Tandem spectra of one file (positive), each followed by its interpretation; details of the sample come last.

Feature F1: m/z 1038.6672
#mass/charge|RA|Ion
72.0814|789|C4H10N+
84.0448|1708|C4H6NO+
86.0970|9999|C5H12N+
102.0552|1937|C4H8NO2+
132.1017|698|C6H14NO2+
183.1120|977|
199.1802|1522|C11H23N2O+
201.1221|991|
227.1752|2544|C12H23N2O2+
229.1176|1420|C8H15N5O3+•
245.1860|964|C12H25N2O3+
303.3387|832|
326.2365|644|
328.1859|590|
336.2130|724|C14H30N3O6+
342.2002|846|
354.2286|1285|
441.2725|831|C21H37N4O6+
449.2996|797|
467.3093|1222|C20H43N4O8+
538.2827|647|
667.4272|631|
811.1834|632|
Annotation: Level 3: related to the [M+H]+ ion of Surfactin B, CC(C)CCCCCCCCC1CC(=O)NC(CCC(=O)O)C(=O)NC(CC(C)C)C(=O)NC(CC(C)C)C(=O)NC(C(C)C)C(=O)NC(CC(=O)O)C(=O)NC(CC(C)C)C(=O)NC(CC(C)C)C(=O)O1, with +O (+15.9949 Da). Formula C52H91N7O14, [M+H]+. The scaffold is a hypothesis. RT = 352 s

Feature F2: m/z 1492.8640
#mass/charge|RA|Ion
115.0867|3916|C5H11N2O+
124.1119|1047|C8H14N+
126.0911|514|C7H12NO+
136.0754|2278|C8H10NO+
183.1479|770|
198.1245|525|C9H16N3O2+
211.1447|440|C11H19N2O2+
221.0979|455|
226.1188|2433|C10H16N3O3+
227.1230|848|
243.1107|613|C10H11N8+
249.1587|1462|C12H19N5O+•
303.3372|628|
326.1454|551|
361.1928|459|
389.1838|646|
415.8230|437|
979.4814|483|
995.4968|547|
996.4924|626|
997.4927|709|
1080.3718|483|
1145.6897|503|
1393.7797|1104|C72H105N12O16+ (loss of C2H13NO3)
1457.8038|537|
1464.8586|1997|
1474.8375|1350|C74H114N12O19+•
1492.8623|9999|precursor
Annotation: Ion formula C74H118N13O19+; adduct and structure open. This ion alone may not settle the call. RT = 326 s

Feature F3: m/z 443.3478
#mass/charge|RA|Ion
70.0658|9999|C4H8N+
76.9172|536|
112.0756|912|C6H10NO+
115.0867|4736|C5H11N2O+
116.0704|679|C5H10NO2+
157.0979|3650|C7H13N2O2+
158.0812|1051|C7H12NO3+
159.0761|719|C6H11N2O3+
175.1074|1600|C7H15N2O3+
263.2494|581|C17H31N2+ (loss of C7H16O5)
304.0820|556|
425.3339|1535|
Annotation: C24H47N2O5+; most likely C24H46N2O5 as [M+H]+. No structure assigned. Likely class: Carboxylic acids and derivatives. RT = 342 s

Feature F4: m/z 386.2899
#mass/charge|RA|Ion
56.0501|1276|C3H6N+
74.0606|3818|C3H8NO+
74.0967|638|C4H12N+
95.0853|702|C7H11+
102.0555|3530|C4H8NO2+
109.1015|722|C8H13+
120.0657|9999|C4H10NO3+
289.2984|597|
Annotation: C21H40NO5+; most likely C21H39NO5 as [M+H]+. No structure assigned. Likely class: Carboxylic acids and derivatives. RT = 293 s

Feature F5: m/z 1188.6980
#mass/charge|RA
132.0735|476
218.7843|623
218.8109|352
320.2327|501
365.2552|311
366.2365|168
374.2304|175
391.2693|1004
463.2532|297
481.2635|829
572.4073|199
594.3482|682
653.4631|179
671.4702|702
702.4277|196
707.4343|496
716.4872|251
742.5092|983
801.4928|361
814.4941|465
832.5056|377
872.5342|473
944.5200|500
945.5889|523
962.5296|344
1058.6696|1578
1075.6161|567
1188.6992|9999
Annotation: No annotation. RT = 384 s

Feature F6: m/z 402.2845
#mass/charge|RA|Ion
56.0501|1443|C3H6N+
74.0608|2805|C3H8NO+
102.0554|3059|C4H8NO2+
120.0657|9999|C4H10NO3+
213.0692|478|
283.2622|755|
Annotation: C21H40NO6+; most likely C21H39NO6 as [M+H]+. No structure assigned. Likely class: Fatty Acyls. RT = 322 s.
Candidates for C21H39NO6 [M+H]+, with the chance of each: CC(O)C(NC(=O)CCCCCCCCCCCCCCCC(=O)O)C(=O)O (in silico): 18% | other: 82%

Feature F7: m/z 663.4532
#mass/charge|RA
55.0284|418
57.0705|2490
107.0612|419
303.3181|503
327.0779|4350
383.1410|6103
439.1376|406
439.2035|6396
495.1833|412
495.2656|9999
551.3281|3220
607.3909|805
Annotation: Unknown. RT = 385 s

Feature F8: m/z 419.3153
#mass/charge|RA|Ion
57.0706|5590|C4H9+
71.0861|9999|C5H11+
85.1017|5112|C6H13+
149.0234|8588|C8H5O3+
218.7753|981|
Annotation: Ion formula C26H43O4+; adduct and structure open. Likely class: Benzene and substituted derivatives. RT = 502 s

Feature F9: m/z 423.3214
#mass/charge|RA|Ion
58.0656|1080|C3H8N+
70.0658|1752|C4H8N+
90.1003|424|
98.0604|645|C5H8NO+
136.1112|517|
154.1227|9999|C9H16NO+
164.1064|831|C10H14NO+
181.1340|811|C10H17N2O+
182.1905|7084|C12H24N+
218.0206|1611|
218.0470|2739|
303.3370|650|
349.2848|498|C21H37N2O2+ (loss of C3H6O2)
363.3003|7592|C22H39N2O2+ (loss of C2H4O2)
423.3190|798|precursor
Annotation: Best ion formula, uncertain: C24H43N2O4+. RT = 363 s

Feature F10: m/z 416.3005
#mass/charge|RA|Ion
69.0703|1160|C5H9+
74.0969|688|C4H12N+
83.0858|820|C6H11+
84.0449|6655|C4H6NO+
97.1016|844|C7H13+
102.0554|4221|C4H8NO2+
130.0499|9999|C5H8NO3+
148.0604|8632|C5H10NO4+
161.0498|572|
167.0022|519|
303.3131|1157|
303.3467|1171|
Annotation: C22H42NO6+; most likely C22H41NO6 as [M+H]+. No structure assigned. Likely class: Carboxylic acids and derivatives. RT = 344 s.
Candidates for C22H41NO6 [M+H]+, with the chance of each: CCCCCCCCCCCCCCC(O)CC(=O)NC(CCC(=O)O)C(=O)O (in silico): 19% | other: 81%

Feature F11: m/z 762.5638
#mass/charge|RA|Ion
55.0548|1107|C4H7+
57.0706|3881|C4H9+
67.0547|1451|C5H7+
69.0704|2566|C5H9+
71.0862|2639|C5H11+
81.0702|2702|C6H9+
83.0861|2323|C6H11+
85.1014|1365|C6H13+
95.0859|4226|C7H11+
97.1016|1854|C7H13+
109.1015|2355|C8H13+
111.1167|1178|C8H15+
114.0915|6552|C6H12NO+
123.1166|1249|C9H15+
125.1321|623|C9H17+
137.1318|580|C10H17+
185.2357|404|
224.2492|547|
224.2714|797|
229.9860|433|C7H5NO6P+
266.2234|405|
303.3194|447|
551.5035|9999|C35H67O4+
Annotation: C41H81NO9P+; most likely C41H80NO9P as [M+H]+. No structure assigned. Likely class: Glycerophospholipids. RT = 464 s.
Candidates for C41H80NO9P [M+H]+, with the chance of each: CCCCCCCCCCCCCCCC(=O)OCC(COP(=O)(O)OCCNC(=O)CCC)OC(=O)CCCCCCCCCCCCCCC: 44% | CCCCCCCCCCCCCCCCC(=O)OCC(COP(=O)(O)OCCNC(C)=O)OC(=O)CCCCCCCCCCCCCCCC: 3% | other: 53%

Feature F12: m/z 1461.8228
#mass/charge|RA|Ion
101.0713|612|C4H9N2O+
102.0552|1710|C4H8NO2+
115.0867|5302|C5H11N2O+
136.0755|3383|C8H10NO+
141.1027|817|C7H13N2O+
188.1074|620|
198.1245|603|C9H16N3O2+
226.1186|5551|C10H16N3O3+
231.0959|665|
243.1132|1056|C14H15N2O2+
247.1076|1046|C13H15N2O3+
249.1597|1673|C14H21N2O2+
303.3467|650|
389.1804|1344|
523.2562|818|
620.3107|1144|
630.2943|589|
641.4310|761|
931.4307|569|
938.4656|647|
949.4336|655|
966.4493|2317|
1080.5304|719|
1142.6748|937|
1426.7739|1294|
1433.8109|2149|C72H111N11O19+•
1443.7992|1819|
1461.8226|9999|precursor
Annotation: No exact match. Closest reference: Plipistatin, CCCCCCCCCCCCCC(O)CC(=O)NC(CCC(=O)O)C(=O)NC(CCCN)C(=O)NC1Cc2ccc(cc2)OC(=O)C(C(C)CC)NC(=O)C(Cc2ccc(O)cc2)NC(=O)C(CCC(N)=O)NC(=O)C2CCCN2C(=O)C(C)NC(=O)C(CCC(=O)O)NC(=O)C(C(C)O)NC1=O ([M+H]+ 1463.8032), shifted by -1.9793 (+CH2 -O). Likely C73H112N12O19, observed as [M+H]+. The scaffold is a hypothesis. RT = 321 s

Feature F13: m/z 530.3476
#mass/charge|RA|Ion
57.0705|709|C4H9+
69.0340|450|C4H5O+
69.0704|580|C5H9+
81.0703|565|C6H9+
85.0652|1545|C5H9O+
91.0545|1051|C7H7+
111.0808|976|C7H11O+
127.0751|936|C7H11O2+
133.1012|9999|C10H13+
149.0960|2573|C10H13O+
153.0908|1032|C9H13O2+
171.1017|2250|C9H15O3+
189.1122|1415|C9H17O4+
Annotation: Ion formula C31H48NO6+; adduct and structure open. Likely class: Benzene and substituted derivatives. RT = 360 s

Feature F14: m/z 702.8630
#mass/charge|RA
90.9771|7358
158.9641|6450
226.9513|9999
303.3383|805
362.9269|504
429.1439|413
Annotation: Unknown. RT = 487 s

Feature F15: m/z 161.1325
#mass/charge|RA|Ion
55.0549|1185|C4H7+ (loss of C8H10)
67.0547|1431|C5H7+ (loss of C7H10)
69.0702|1485|C5H9+ (loss of C7H8)
74.9870|651|
81.0701|1069|C6H9+ (loss of C6H8)
88.0217|893|
91.0548|2727|C7H7+ (loss of C5H10)
93.0700|956|C7H9+ (loss of C5H8)
105.0702|7392|C8H9+ (loss of C4H8)
119.0858|8959|C9H11+ (loss of C3H6)
133.0648|4899|
133.1013|4885|C10H13+ (loss of C2H4)
161.1324|9999|precursor
Annotation: Ion formula C12H17+; adduct and structure open. RT = 332 s.
Candidates for C12H18O [M+H-H2O]+, with the chance of each: 1-ethenyl-2-methyl-5-prop-1-en-2-ylcyclohex-2-en-1-ol, C=CC1(O)CC(C(=C)C)CC=C1C: 11% | CC1(C)C2CC=C(C3(O)CC3)C1C2: 7% | 3-(6,6-dimethyl-2-bicyclo[3.1.1]hept-2-enyl)prop-2-en-1-ol, CC1(C)C2CC=C(C=CCO)C1C2: 4% | 4,7-dimethyl-2,3,4,4a,5,6-hexahydronaphthalen-2-ol, CC1=CC2=CC(O)CC(C)C2CC1: 3% | other: 75%

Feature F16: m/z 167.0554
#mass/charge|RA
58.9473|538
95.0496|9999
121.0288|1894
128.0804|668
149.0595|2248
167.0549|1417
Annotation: Not annotated. RT = 307 s

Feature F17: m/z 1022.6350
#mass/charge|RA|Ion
72.0813|1129|
84.0448|1340|C4H6NO+
86.0969|9999|C5H12N+
102.0552|1013|C4H8NO2+
132.1019|526|C6H14NO2+
183.1132|648|C9H15N2O2+
185.1648|522|C10H21N2O+
199.1800|1622|C11H23N2O+
201.1235|1538|C9H17N2O3+
209.1536|796|C13H21O2+
227.1749|1416|
229.1181|1058|C10H17N2O4+
245.1861|810|C12H25N2O3+
328.1842|949|C10H26N5O7+
338.1946|734|C14H24N7O3+
342.2027|636|
352.2458|431|
356.2046|821|
395.2644|434|C19H39O8+
441.2708|883|
451.2792|765|
455.2771|452|
469.2846|479|
564.3604|529|C25H50N5O9+
582.3799|406|
685.4476|472|
Annotation: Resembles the [M+H]+ spectrum of Surfactin A (CC(C)CCCCCCCC1CC(=O)NC(CCC(=O)O)C(=O)NC(CC(C)C)C(=O)NC(CC(C)C)C(=O)NC(C(C)C)C(=O)NC(CC(=O)O)C(=O)NC(CC(C)C)C(=O)NC(CC(C)C)C(=O)O1, m/z 1008.6591); the precursor differs by +O -H2. Ion C51H88N7O14+, neutral C51H87N7O14. Likely change: CH2 oxidized to a carbonyl. Treat the relationship as a lead only. RT = 358 s

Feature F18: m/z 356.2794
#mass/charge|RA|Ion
55.0549|629|C4H7+
56.0501|1526|C3H6N+
60.0451|4555|C2H6NO+
67.0550|633|C5H7+
69.0706|1462|C5H9+
74.0607|4255|C3H8NO+
81.0705|1070|C6H9+
83.0861|836|C6H11+
88.0399|1625|C3H6NO2+
95.0860|1077|C7H11+
102.0553|3134|C4H8NO2+
106.0502|9999|C3H8NO3+
109.1016|589|C8H13+
120.0657|7968|C4H10NO3+
121.1012|468|C9H13+
221.8712|1241|
225.1272|510|
Annotation: C20H38NO4+; most likely C20H37NO4 as [M+H]+. No structure assigned. Likely class: Carboxylic acids and derivatives. RT = 293 s

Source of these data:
The study covers: Botrytis cinerea, Bacillus subtilis
Acquired on: Q Exactive HF
Study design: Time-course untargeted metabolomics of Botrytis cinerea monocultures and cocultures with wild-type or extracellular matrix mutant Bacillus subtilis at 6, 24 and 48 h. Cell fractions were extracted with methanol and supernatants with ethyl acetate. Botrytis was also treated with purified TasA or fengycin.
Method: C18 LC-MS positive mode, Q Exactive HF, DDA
Dataset: Botrytis-Bacillus - Interaction
MassIVE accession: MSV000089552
